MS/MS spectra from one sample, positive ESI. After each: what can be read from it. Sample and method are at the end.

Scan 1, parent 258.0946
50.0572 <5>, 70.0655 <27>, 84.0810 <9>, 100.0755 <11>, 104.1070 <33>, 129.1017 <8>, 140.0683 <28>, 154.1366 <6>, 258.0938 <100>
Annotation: The ion is C9H17NNaO6+. This ion alone may not settle the call. tR 0.5 min.
Assigned peaks: 70.0655: C4H8N+; 84.0810: C5H10N+; 100.0755: C5H10NO+; 104.1070: C5H14NO+; 140.0683: C5H11NNaO2+; 258.0938: precursor

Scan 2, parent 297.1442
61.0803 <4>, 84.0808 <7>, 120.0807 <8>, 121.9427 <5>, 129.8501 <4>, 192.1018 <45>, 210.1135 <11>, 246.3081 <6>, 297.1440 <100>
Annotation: The ion is C14H21N2O5+. tR 0.6 min.
Assigned peaks: 84.0808: C5H10N+; 120.0807: C8H10N+; 192.1018: C11H14NO2+; 297.1440: precursor

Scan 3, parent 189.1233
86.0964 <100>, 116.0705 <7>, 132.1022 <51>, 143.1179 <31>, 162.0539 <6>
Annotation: Likely formula C8H16N2O3 ([M+H]+, ion C8H17N2O3+). Likely class: Carboxylic acids and derivatives. tR 0.6 min.
Candidates for C8H16N2O3 [M+H]+, with the chance of each: Gly-Ile, CCC(C)C(NC(=O)CN)C(=O)O: 15%; Gly-Leu, CC(C)CC(NC(=O)CN)C(=O)O: 12%; not listed: 73%
Assigned peaks: 86.0964: C5H12N+; 116.0705: C5H10NO2+; 132.1022: C6H14NO2+; 143.1179: C7H15N2O+

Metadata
Sample origin: Rattus
Instrument: Q Exactive
Preparation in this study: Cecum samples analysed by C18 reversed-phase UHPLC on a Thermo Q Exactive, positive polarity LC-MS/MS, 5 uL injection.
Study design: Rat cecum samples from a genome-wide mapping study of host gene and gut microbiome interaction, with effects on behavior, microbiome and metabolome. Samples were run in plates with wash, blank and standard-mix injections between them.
Material: cecum
Method: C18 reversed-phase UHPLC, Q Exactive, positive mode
Title: SEED - Rat Cecum
Keywords: SEED, CMI, rat, cecum
Repository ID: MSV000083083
